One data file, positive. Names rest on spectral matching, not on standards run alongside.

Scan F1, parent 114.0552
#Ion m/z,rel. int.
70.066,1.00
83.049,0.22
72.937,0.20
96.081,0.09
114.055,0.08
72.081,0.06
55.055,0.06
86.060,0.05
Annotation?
C5H8NO2+; most likely C5H7NO2 as [M+H]+. No structure assigned. RT = 75 s.
Assigned peaks: m/z 55.055 C4H7+; m/z 70.066 C4H8N+; m/z 86.060 C4H8NO+; m/z 114.055 C5H8NO2+ (precursor)

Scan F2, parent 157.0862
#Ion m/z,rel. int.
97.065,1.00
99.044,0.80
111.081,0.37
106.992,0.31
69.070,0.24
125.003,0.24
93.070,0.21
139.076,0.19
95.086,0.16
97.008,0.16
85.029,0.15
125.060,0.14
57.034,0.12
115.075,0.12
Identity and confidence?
Ion formula C8H13O3+; adduct and structure open. RT = 144 s.
Assigned peaks: m/z 57.034 C3H5O+; m/z 69.070 C5H9+; m/z 85.029 C4H5O2+; m/z 93.070 C7H9+; m/z 95.086 C7H11+; m/z 97.065 C6H9O+; m/z 99.044 C5H7O2+; m/z 111.081 C7H11O+; m/z 115.075 C6H11O2+; m/z 125.060 C7H9O2+; m/z 139.076 C8H11O2+

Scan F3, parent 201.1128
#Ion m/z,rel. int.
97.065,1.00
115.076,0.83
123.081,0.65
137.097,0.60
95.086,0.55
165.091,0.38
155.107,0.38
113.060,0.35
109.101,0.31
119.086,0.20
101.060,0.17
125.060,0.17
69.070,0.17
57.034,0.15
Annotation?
Ion formula C10H17O4+; adduct and structure open. RT = 154 s.
Assigned peaks: m/z 57.034 C3H5O+; m/z 69.070 C5H9+; m/z 95.086 C7H11+; m/z 97.065 C6H9O+; m/z 101.060 C5H9O2+; m/z 109.101 C8H13+; m/z 113.060 C6H9O2+; m/z 115.076 C6H11O2+; m/z 119.086 C9H11+; m/z 125.060 C7H9O2+; m/z 137.097 C9H13O+; m/z 155.107 C9H15O2+; m/z 165.091 C10H13O2+

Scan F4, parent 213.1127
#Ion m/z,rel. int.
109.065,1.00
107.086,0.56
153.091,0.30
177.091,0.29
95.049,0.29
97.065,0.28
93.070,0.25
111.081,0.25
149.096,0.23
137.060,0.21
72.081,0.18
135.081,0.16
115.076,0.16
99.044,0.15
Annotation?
Precursor ion composition C11H17O4+; no structure assigned. RT = 155 s.
Assigned peaks: m/z 93.070 C7H9+; m/z 95.049 C6H7O+; m/z 97.065 C6H9O+; m/z 99.044 C5H7O2+; m/z 107.086 C8H11+; m/z 109.065 C7H9O+; m/z 111.081 C7H11O+; m/z 115.076 C6H11O2+; m/z 135.081 C9H11O+; m/z 137.060 C8H9O2+; m/z 149.096 C10H13O+; m/z 153.091 C9H13O2+; m/z 177.091 C11H13O2+

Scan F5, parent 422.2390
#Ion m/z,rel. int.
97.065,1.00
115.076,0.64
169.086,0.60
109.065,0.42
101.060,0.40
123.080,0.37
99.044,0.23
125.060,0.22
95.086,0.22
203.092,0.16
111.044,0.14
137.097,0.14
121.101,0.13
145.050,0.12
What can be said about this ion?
C19H36NO9+; most likely C19H32O9 as [M+NH4]+. No structure assigned. RT = 176 s.
Assigned peaks: m/z 95.086 C7H11+; m/z 97.065 C6H9O+; m/z 99.044 C5H7O2+; m/z 101.060 C5H9O2+; m/z 109.065 C7H9O+; m/z 111.044 C6H7O2+; m/z 115.076 C6H11O2+; m/z 121.101 C9H13+; m/z 125.060 C7H9O2+; m/z 137.097 C9H13O+; m/z 145.050 C6H9O4+; m/z 169.086 C9H13O3+; m/z 203.092 C9H15O5+

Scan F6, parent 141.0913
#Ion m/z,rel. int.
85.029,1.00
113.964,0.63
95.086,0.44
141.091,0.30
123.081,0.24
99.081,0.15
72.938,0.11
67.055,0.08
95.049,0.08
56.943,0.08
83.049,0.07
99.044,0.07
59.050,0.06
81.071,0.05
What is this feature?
Ion formula C8H13O2+; adduct and structure open. RT = 186 s.
Assigned peaks: m/z 59.050 C3H7O+; m/z 67.055 C5H7+; m/z 81.071 C6H9+; m/z 83.049 C5H7O+; m/z 85.029 C4H5O2+; m/z 95.049 C6H7O+; m/z 95.086 C7H11+; m/z 99.044 C5H7O2+; m/z 99.081 C6H11O+; m/z 141.091 C8H13O2+ (precursor)

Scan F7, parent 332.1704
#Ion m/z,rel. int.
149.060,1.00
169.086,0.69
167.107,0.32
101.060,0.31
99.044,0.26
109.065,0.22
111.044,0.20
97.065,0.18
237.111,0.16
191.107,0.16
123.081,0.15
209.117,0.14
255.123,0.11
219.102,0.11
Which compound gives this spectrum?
C15H26NO7+; most likely C15H22O7 as [M+NH4]+. No structure assigned. RT = 189 s.
Assigned peaks: m/z 97.065 C6H9O+; m/z 99.044 C5H7O2+; m/z 101.060 C5H9O2+; m/z 109.065 C7H9O+; m/z 111.044 C6H7O2+; m/z 149.060 C9H9O2+; m/z 167.107 C10H15O2+; m/z 169.086 C9H13O3+; m/z 191.107 C12H15O2+; m/z 209.117 C12H17O3+; m/z 219.102 C13H15O3+; m/z 255.123 C13H19O5+

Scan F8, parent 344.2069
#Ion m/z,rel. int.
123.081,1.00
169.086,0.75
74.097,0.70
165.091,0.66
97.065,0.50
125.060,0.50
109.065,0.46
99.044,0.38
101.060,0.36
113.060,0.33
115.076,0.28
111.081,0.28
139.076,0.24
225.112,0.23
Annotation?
Ion formula probably C17H30NO6+. RT = 190 s.
Assigned peaks: m/z 97.065 C6H9O+; m/z 99.044 C5H7O2+; m/z 101.060 C5H9O2+; m/z 109.065 C7H9O+; m/z 111.081 C7H11O+; m/z 113.060 C6H9O2+; m/z 115.076 C6H11O2+; m/z 125.060 C7H9O2+; m/z 139.076 C8H11O2+; m/z 165.091 C10H13O2+; m/z 169.086 C9H13O3+; m/z 225.112 C12H17O4+

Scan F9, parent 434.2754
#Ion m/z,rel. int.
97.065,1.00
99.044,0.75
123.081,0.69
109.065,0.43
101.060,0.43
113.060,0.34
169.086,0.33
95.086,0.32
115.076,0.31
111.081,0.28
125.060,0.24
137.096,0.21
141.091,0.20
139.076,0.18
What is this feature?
Ion formula probably C21H40NO8+. RT = 211 s.
Assigned peaks: m/z 95.086 C7H11+; m/z 97.065 C6H9O+; m/z 99.044 C5H7O2+; m/z 101.060 C5H9O2+; m/z 109.065 C7H9O+; m/z 111.081 C7H11O+; m/z 113.060 C6H9O2+; m/z 115.076 C6H11O2+; m/z 125.060 C7H9O2+; m/z 137.096 C9H13O+; m/z 139.076 C8H11O2+; m/z 141.091 C8H13O2+; m/z 169.086 C9H13O3+

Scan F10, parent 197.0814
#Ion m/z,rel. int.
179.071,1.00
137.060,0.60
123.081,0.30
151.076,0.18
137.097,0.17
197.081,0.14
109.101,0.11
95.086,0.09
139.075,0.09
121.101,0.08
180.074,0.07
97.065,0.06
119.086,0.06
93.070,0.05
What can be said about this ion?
C10H13O4+; most likely C10H12O4 as [M+H]+. No structure assigned. RT = 213 s.
Assigned peaks: m/z 93.070 C7H9+; m/z 95.086 C7H11+; m/z 97.065 C6H9O+; m/z 109.101 C8H13+; m/z 119.086 C9H11+; m/z 137.060 C8H9O2+; m/z 139.075 C8H11O2+; m/z 151.076 C9H11O2+; m/z 179.071 C10H11O3+; m/z 197.081 C10H13O4+ (precursor)

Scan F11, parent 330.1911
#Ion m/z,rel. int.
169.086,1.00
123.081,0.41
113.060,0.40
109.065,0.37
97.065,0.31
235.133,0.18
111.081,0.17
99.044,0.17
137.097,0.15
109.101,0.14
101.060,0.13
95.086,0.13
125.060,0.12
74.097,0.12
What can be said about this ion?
C16H28NO6+; most likely C16H24O6 as [M+NH4]+. No structure assigned. RT = 214 s.
Assigned peaks: m/z 95.086 C7H11+; m/z 97.065 C6H9O+; m/z 99.044 C5H7O2+; m/z 101.060 C5H9O2+; m/z 109.065 C7H9O+; m/z 109.101 C8H13+; m/z 111.081 C7H11O+; m/z 113.060 C6H9O2+; m/z 125.060 C7H9O2+; m/z 137.097 C9H13O+; m/z 169.086 C9H13O3+; m/z 235.133 C14H19O3+

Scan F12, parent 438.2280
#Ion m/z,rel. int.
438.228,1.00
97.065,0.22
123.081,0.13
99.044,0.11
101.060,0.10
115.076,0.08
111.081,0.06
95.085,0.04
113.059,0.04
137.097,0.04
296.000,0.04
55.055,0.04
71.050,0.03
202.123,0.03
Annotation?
Formula C26H31NO5 ([M+H]+), rings plus double bonds: 12. No structure assigned. RT = 215 s.
Assigned peaks: m/z 55.055 C4H7+; m/z 71.050 C4H7O+; m/z 95.085 C7H11+; m/z 97.065 C6H9O+; m/z 99.044 C5H7O2+; m/z 101.060 C5H9O2+; m/z 111.081 C7H11O+; m/z 113.059 C6H9O2+; m/z 115.076 C6H11O2+; m/z 137.097 C9H13O+; m/z 202.123 C13H16NO+; m/z 438.228 C26H32NO5+ (precursor)

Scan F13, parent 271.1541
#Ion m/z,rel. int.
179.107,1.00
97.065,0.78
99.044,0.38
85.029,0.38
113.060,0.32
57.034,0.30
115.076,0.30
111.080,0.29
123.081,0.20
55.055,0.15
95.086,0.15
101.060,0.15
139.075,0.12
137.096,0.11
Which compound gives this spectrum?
Ion formula C14H23O5+; adduct and structure open. RT = 240 s.
Assigned peaks: m/z 55.055 C4H7+; m/z 57.034 C3H5O+; m/z 85.029 C4H5O2+; m/z 95.086 C7H11+; m/z 97.065 C6H9O+; m/z 99.044 C5H7O2+; m/z 101.060 C5H9O2+; m/z 111.080 C7H11O+; m/z 113.060 C6H9O2+; m/z 115.076 C6H11O2+; m/z 137.096 C9H13O+; m/z 139.075 C8H11O2+; m/z 179.107 C11H15O2+

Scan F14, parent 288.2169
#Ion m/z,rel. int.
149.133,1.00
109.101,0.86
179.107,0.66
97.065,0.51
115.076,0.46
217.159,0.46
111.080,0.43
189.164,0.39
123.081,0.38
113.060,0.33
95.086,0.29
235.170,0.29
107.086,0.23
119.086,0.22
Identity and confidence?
C15H30NO4+; most likely C15H26O4 as [M+NH4]+. No structure assigned. RT = 246 s.
Assigned peaks: m/z 95.086 C7H11+; m/z 97.065 C6H9O+; m/z 107.086 C8H11+; m/z 109.101 C8H13+; m/z 111.080 C7H11O+; m/z 113.060 C6H9O2+; m/z 115.076 C6H11O2+; m/z 119.086 C9H11+; m/z 149.133 C11H17+; m/z 189.164 C14H21+; m/z 217.159 C15H21O+; m/z 235.170 C15H23O2+

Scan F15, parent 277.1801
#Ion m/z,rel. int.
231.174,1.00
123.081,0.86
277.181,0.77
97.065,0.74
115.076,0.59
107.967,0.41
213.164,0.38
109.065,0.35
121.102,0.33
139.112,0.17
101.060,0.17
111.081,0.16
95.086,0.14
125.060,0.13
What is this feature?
Ion formula C17H25O3+; adduct and structure open. RT = 251 s.
Assigned peaks: m/z 95.086 C7H11+; m/z 97.065 C6H9O+; m/z 101.060 C5H9O2+; m/z 109.065 C7H9O+; m/z 111.081 C7H11O+; m/z 115.076 C6H11O2+; m/z 121.102 C9H13+; m/z 125.060 C7H9O2+; m/z 139.112 C9H15O+; m/z 213.164 C16H21+; m/z 231.174 C16H23O+; m/z 277.181 C17H25O3+ (precursor)

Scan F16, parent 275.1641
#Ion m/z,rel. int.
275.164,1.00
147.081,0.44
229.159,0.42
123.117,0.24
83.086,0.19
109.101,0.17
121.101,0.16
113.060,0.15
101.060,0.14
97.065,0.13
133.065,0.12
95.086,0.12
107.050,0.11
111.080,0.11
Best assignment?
Ion formula C17H23O3+; adduct and structure open. RT = 254 s.
Assigned peaks: m/z 83.086 C6H11+; m/z 95.086 C7H11+; m/z 97.065 C6H9O+; m/z 101.060 C5H9O2+; m/z 107.050 C7H7O+; m/z 109.101 C8H13+; m/z 111.080 C7H11O+; m/z 113.060 C6H9O2+; m/z 121.101 C9H13+; m/z 123.117 C9H15+; m/z 133.065 C9H9O+; m/z 147.081 C10H11O+; m/z 229.159 C16H21O+; m/z 275.164 C17H23O3+ (precursor)

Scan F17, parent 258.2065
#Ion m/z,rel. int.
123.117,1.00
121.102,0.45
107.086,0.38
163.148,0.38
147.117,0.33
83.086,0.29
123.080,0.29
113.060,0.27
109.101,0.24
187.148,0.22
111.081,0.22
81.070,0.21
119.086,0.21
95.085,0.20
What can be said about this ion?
C14H28NO3+; most likely C14H24O3 as [M+NH4]+. No structure assigned. RT = 255 s.
Assigned peaks: m/z 81.070 C6H9+; m/z 83.086 C6H11+; m/z 95.085 C7H11+; m/z 107.086 C8H11+; m/z 109.101 C8H13+; m/z 111.081 C7H11O+; m/z 113.060 C6H9O2+; m/z 119.086 C9H11+; m/z 121.102 C9H13+; m/z 123.117 C9H15+; m/z 147.117 C11H15+; m/z 163.148 C12H19+; m/z 187.148 C14H19+

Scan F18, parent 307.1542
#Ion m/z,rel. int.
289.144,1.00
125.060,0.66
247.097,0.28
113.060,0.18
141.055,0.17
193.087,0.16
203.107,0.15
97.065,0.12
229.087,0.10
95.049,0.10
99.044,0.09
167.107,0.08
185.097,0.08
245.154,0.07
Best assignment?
C17H23O5+; most likely C17H22O5 as [M+H]+. No structure assigned. RT = 260 s.
Assigned peaks: m/z 95.049 C6H7O+; m/z 97.065 C6H9O+; m/z 99.044 C5H7O2+; m/z 113.060 C6H9O2+; m/z 125.060 C7H9O2+; m/z 141.055 C7H9O3+; m/z 167.107 C10H15O2+; m/z 185.097 C13H13O+; m/z 193.087 C11H13O3+; m/z 203.107 C13H15O2+; m/z 229.087 C14H13O3+; m/z 245.154 C16H21O2+; m/z 247.097 C14H15O4+; m/z 289.144 C17H21O4+

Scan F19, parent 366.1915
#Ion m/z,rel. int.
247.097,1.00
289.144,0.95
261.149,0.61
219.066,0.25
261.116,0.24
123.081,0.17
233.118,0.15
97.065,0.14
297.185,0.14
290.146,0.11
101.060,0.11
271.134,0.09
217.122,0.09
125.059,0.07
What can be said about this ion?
Ion formula C19H28NO6+; adduct and structure open. RT = 265 s.
Assigned peaks: m/z 97.065 C6H9O+; m/z 101.060 C5H9O2+; m/z 125.059 C7H9O2+; m/z 217.122 C14H17O2+; m/z 219.066 C12H11O4+; m/z 233.118 C14H17O3+; m/z 247.097 C14H15O4+; m/z 261.116 C18H15NO+•; m/z 261.149 C16H21O3+; m/z 271.134 C17H19O3+; m/z 289.144 C17H21O4+

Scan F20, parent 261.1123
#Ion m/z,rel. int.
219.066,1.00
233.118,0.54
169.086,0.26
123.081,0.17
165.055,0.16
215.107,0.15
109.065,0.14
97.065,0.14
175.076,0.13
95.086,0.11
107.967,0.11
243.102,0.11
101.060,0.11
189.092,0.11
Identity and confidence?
Ion formula C15H17O4+; adduct and structure open. RT = 267 s.
Assigned peaks: m/z 95.086 C7H11+; m/z 97.065 C6H9O+; m/z 101.060 C5H9O2+; m/z 109.065 C7H9O+; m/z 165.055 C9H9O3+; m/z 169.086 C9H13O3+; m/z 175.076 C11H11O2+; m/z 189.092 C12H13O2+; m/z 215.107 C14H15O2+; m/z 219.066 C12H11O4+; m/z 233.118 C14H17O3+; m/z 243.102 C15H15O3+

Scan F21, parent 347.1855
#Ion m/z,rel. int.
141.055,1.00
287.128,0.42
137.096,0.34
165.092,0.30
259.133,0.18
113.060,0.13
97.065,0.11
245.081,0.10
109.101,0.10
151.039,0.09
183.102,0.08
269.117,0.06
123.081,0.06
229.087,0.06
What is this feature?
Ion formula C20H27O5+; adduct and structure open. RT = 272 s.
Assigned peaks: m/z 97.065 C6H9O+; m/z 109.101 C8H13+; m/z 113.060 C6H9O2+; m/z 137.096 C9H13O+; m/z 141.055 C7H9O3+; m/z 151.039 C8H7O3+; m/z 165.092 C10H13O2+; m/z 183.102 C10H15O3+; m/z 229.087 C14H13O3+; m/z 245.081 C14H13O4+; m/z 259.133 C16H19O3+; m/z 269.117 C17H17O3+; m/z 287.128 C17H19O4+

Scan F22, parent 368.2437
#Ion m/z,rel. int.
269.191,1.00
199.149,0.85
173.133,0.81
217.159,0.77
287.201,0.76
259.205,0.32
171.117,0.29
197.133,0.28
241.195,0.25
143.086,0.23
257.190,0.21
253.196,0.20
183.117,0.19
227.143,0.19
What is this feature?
C20H34NO5+; most likely C20H30O5 as [M+NH4]+. No structure assigned. RT = 282 s.
Assigned peaks: m/z 143.086 C11H11+; m/z 171.117 C13H15+; m/z 173.133 C13H17+; m/z 183.117 C14H15+; m/z 197.133 C15H17+; m/z 199.149 C15H19+; m/z 217.159 C15H21O+; m/z 241.195 C18H25+; m/z 253.196 C19H25+; m/z 257.190 C18H25O+; m/z 259.205 C18H27O+; m/z 269.191 C19H25O+; m/z 287.201 C19H27O2+

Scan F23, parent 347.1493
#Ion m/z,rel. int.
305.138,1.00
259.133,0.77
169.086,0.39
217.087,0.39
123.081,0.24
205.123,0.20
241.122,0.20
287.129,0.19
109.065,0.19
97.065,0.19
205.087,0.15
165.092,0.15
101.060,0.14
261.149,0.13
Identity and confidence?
Ion formula C19H23O6+; adduct and structure open. RT = 298 s.
Assigned peaks: m/z 97.065 C6H9O+; m/z 101.060 C5H9O2+; m/z 109.065 C7H9O+; m/z 165.092 C10H13O2+; m/z 169.086 C9H13O3+; m/z 205.087 C12H13O3+; m/z 205.123 C13H17O2+; m/z 217.087 C13H13O3+; m/z 241.122 C16H17O2+; m/z 259.133 C16H19O3+; m/z 261.149 C16H21O3+; m/z 287.129 C17H19O4+; m/z 305.138 C17H21O5+

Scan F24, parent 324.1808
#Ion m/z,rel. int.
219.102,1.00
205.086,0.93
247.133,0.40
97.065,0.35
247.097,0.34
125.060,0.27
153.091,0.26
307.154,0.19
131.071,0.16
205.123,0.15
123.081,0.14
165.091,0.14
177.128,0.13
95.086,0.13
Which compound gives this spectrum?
C17H26NO5+; most likely C17H22O5 as [M+NH4]+. No structure assigned. RT = 303 s.
Assigned peaks: m/z 95.086 C7H11+; m/z 97.065 C6H9O+; m/z 125.060 C7H9O2+; m/z 131.071 C6H11O3+; m/z 153.091 C9H13O2+; m/z 165.091 C10H13O2+; m/z 177.128 C12H17O+; m/z 205.086 C12H13O3+; m/z 205.123 C13H17O2+; m/z 219.102 C13H15O3+; m/z 247.097 C14H15O4+; m/z 247.133 C15H19O3+; m/z 307.154 C17H23O5+

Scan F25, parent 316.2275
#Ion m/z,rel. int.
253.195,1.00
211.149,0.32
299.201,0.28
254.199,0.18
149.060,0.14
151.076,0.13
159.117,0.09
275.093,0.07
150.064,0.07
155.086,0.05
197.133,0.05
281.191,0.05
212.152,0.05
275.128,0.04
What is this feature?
C20H30NO2+; most likely C20H26O2 as [M+NH4]+. No structure assigned. RT = 325 s.
Ranked candidates for C20H26O2 [M+NH4]+: CC(C)c1ccc2c(c1)CC(=O)C1C(C)(C=O)CCCC21C, p=0.17; CC(C)c1ccc2c(c1)CC1OC(=O)C3(C)CCCC2(C)C13, p=0.05; CC(C)c1ccc2c(c1)CCC1C3(C)CCCC21C(=O)OC3 (in silico), p=0.03; other, p=0.75
Assigned peaks: m/z 149.060 C9H9O2+; m/z 151.076 C9H11O2+; m/z 155.086 C12H11+; m/z 159.117 C12H15+; m/z 197.133 C15H17+; m/z 211.149 C16H19+; m/z 253.195 C19H25+; m/z 281.191 C20H25O+; m/z 299.201 C20H27O2+

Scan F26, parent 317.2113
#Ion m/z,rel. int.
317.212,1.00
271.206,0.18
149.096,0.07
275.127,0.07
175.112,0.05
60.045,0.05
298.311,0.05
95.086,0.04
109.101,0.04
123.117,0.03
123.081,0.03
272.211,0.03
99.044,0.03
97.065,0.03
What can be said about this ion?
C20H29O3+; most likely C20H28O3 as [M+H]+. No structure assigned. RT = 333 s.
Ranked candidates: C=CC1(C)CCC2=C(CCC3C(C)(C(=O)O)CCCC23C)C1=O as [M+H]+, p=0.07; CC(C)C1=CCC2C(=CCC3C(C)(C(=O)O)CCCC23C)C1=O as [M+H]+, p=0.07; Spongia-13(16),14-dien-19-oic acid, CC1(C(=O)O)CCCC2(C)C1CCC1(C)c3cocc3CCC12 as [M+H]+, p=0.05; CC(C)C1(O)C=C2C(=O)CC3C(C)(C(=O)O)CCCC3(C)C2CC1 as [M+H-H2O]+, p=0.05; 4beta-Carboxy-19-nortotarol, CC(C)c1c(O)ccc2c1CCC1C(C)(C(=O)O)CCCC21C as [M+H]+, p=0.03; other, p=0.73
Assigned peaks: m/z 95.086 C7H11+; m/z 97.065 C6H9O+; m/z 99.044 C5H7O2+; m/z 109.101 C8H13+; m/z 123.117 C9H15+; m/z 149.096 C10H13O+; m/z 175.112 C12H15O+; m/z 271.206 C19H27O+; m/z 317.212 C20H29O3+ (precursor)

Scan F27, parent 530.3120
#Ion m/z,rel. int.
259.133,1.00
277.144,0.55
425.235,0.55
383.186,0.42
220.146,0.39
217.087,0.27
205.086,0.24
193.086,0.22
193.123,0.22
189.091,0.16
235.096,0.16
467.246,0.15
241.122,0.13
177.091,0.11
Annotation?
Ion formula C30H44NO7+; adduct and structure open. RT = 335 s.
Assigned peaks: m/z 177.091 C11H13O2+; m/z 189.091 C12H13O2+; m/z 193.086 C11H13O3+; m/z 193.123 C12H17O2+; m/z 205.086 C12H13O3+; m/z 217.087 C13H13O3+; m/z 220.146 C14H20O2+•; m/z 235.096 C13H15O4+; m/z 241.122 C16H17O2+; m/z 259.133 C16H19O3+; m/z 277.144 C16H21O4+; m/z 383.186 C23H27O5+; m/z 425.235 C29H31NO2+•

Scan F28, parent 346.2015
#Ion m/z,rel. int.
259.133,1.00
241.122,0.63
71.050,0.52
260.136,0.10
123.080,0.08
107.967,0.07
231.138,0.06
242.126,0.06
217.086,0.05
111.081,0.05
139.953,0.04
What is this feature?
Ion formula probably C20H28NO4+. RT = 343 s.
Assigned peaks: m/z 71.050 C4H7O+; m/z 111.081 C7H11O+; m/z 217.086 C13H13O3+; m/z 231.138 C15H19O2+; m/z 241.122 C16H17O2+; m/z 259.133 C16H19O3+

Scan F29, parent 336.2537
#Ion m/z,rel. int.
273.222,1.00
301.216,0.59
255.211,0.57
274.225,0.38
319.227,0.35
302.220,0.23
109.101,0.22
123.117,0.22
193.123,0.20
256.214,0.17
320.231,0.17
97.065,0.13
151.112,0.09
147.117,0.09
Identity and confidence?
C20H34NO3+; most likely C20H30O3 as [M+NH4]+. No structure assigned. Class: Prenol lipids. RT = 360 s.
Ranked candidates for C20H30O3 [M+NH4]+: Isosteviol, CC12CCC3C(CCC4C(C)(C(=O)O)CCCC34C)(CC1=O)C2, p=0.45; CC(C)C1=CC2(O)CCC3C(C)(C)CCCC34C(=O)OC24CC1, p=0.05; other, p=0.50
Assigned peaks: m/z 97.065 C6H9O+; m/z 109.101 C8H13+; m/z 123.117 C9H15+; m/z 147.117 C11H15+; m/z 151.112 C10H15O+; m/z 193.123 C12H17O2+; m/z 255.211 C19H27+; m/z 273.222 C19H29O+; m/z 301.216 C20H29O2+; m/z 319.227 C20H31O3+

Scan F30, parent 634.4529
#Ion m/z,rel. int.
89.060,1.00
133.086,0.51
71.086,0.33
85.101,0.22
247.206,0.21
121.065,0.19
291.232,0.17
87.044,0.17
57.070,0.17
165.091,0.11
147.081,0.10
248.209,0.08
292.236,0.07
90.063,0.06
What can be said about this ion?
[M+NH4]+, C33H60O10, CCCCCCCCCc1ccc(OCCOCCOCCOCCOCCOCCOCCOCCOCCO)cc1, Nonoxynol-9 [level 2] No standard was run, so an isomer is possible. RT = 373 s.
Assigned peaks: m/z 57.070 C4H9+ (*CCCC); m/z 71.086 C5H11+ (*CCCCC); m/z 85.101 C6H13+ (*CCCCCC); m/z 87.044 C4H7O2+; m/z 89.060 C4H9O2+ (*CCOCCO); m/z 121.065 C8H9O+; m/z 133.086 C6H13O3+ (*CCOCCOCCO); m/z 147.081 C10H11O+; m/z 165.091 C10H13O2+; m/z 247.206 C17H27O+ (*CCOc1ccc(CCCCCCCCC)cc1); m/z 291.232 C19H31O2+ (*CCOCCOc1ccc(CCCCCCCCC)cc1)

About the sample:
Organism or sample type: Homo sapiens
Instrument: Q Exactive
Method: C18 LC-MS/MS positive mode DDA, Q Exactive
Material: tooth crown (enamel and dentin)
Treatment: peroxymonosulfate bleaching
Project: phase 3 300 human teeth samples
Accession: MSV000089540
